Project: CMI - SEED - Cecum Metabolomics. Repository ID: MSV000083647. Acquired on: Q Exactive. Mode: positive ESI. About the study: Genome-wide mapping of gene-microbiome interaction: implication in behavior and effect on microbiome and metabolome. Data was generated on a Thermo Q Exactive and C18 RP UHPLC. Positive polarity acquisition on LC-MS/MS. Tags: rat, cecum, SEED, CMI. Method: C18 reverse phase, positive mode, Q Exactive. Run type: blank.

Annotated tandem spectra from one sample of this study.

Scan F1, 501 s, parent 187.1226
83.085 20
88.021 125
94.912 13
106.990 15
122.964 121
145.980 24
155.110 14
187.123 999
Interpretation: Unassigned.

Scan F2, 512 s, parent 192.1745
118.085 9
120.067 8
130.966 11
133.065 18
134.096 34 C9H12N+ loss of C4H10
146.973 16
148.112 169 C10H14N+ loss of C3H8
148.977 47
149.115 47
150.091 9
150.128 14 C10H16N+ loss of C3H6
152.082 13
169.991 14
174.127 14
192.174 999 precursor
Interpretation: Composition C13H22N+; not identified further. (p = 1.00)

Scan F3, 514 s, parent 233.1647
69.059 66
104.008 83
148.112 105 C10H14N+ loss of C4H7NO
162.128 65 C11H16N+ loss of C3H5NO
174.128 335 C12H16N+ loss of C2H5NO
233.166 999 precursor
Interpretation: C14H21N2O+; most likely C14H20N2O as [M+H]+. No structure assigned. (p = 0.91).
Ranked candidates for C14H20N2O [M+H]+: N-[(4-phenylpiperidin-4-yl)methyl]acetamide, CC(=O)NCC1(c2ccccc2)CCNCC1, p=0.10; N-[2-(4-pyrrolidin-1-ylphenyl)ethyl]acetamide, CC(=O)NCCc1ccc(N2CCCC2)cc1, p=0.03; none of these, p=0.87

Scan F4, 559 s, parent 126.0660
57.935 13
59.061 35 C2H7N2+ loss of C3HNO
61.988 5
69.034 6 C4H5O+ loss of CH3N3
83.061 10 C4H7N2+ loss of HNCO
84.044 136 C4H6NO+ loss of CH2N2
84.056 58 C3H6N3+ loss of C2H2O
84.081 6
84.945 12
85.040 29 C3H5N2O+ loss of C2H3N
85.051 11
85.076 9
94.132 6
97.076 7
102.956 13
107.060 12
116.972 25
126.066 999 precursor
Interpretation: C5H8N3O+; most likely C5H7N3O as [M+H]+. No structure assigned. (p = 0.98).
Ranked candidates for C5H7N3O [M+H]+: 2-amino-4-hydroxy-6-methylpyrimidine, Cc1cc(O)nc(N)n1, p=0.48; none of these, p=0.52

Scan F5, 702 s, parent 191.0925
107.060 48 C6H7N2+ loss of C3H4N2O
108.044 13 C6H6NO+ loss of C3H5N3
108.055 101 C5H6N3+ loss of C4H5NO
109.039 44 C5H5N2O+ loss of C4H6N2
110.060 28
121.076 9 C7H9N2+ loss of C2H2N2O
125.071 29 C6H9N2O+ loss of C3H2N2
148.086 55 C8H10N3+ loss of HNCO
148.112 38
149.023 8
149.070 53 C8H9N2O+ loss of CH2N2
149.082 98 C7H9N4+ loss of C2H2O
149.107 10
150.066 98 C7H8N3O+ loss of C2H3N
150.077 52
150.088 8
150.102 12
163.098 30 C8H11N4+ loss of CO
164.082 16 C8H10N3O+ loss of HCN
173.082 78 C9H9N4+ loss of H2O
174.066 23 C9H8N3O+ loss of NH3
191.092 999 precursor
Interpretation: Composition C9H11N4O+; not identified further. (p = 1.00)
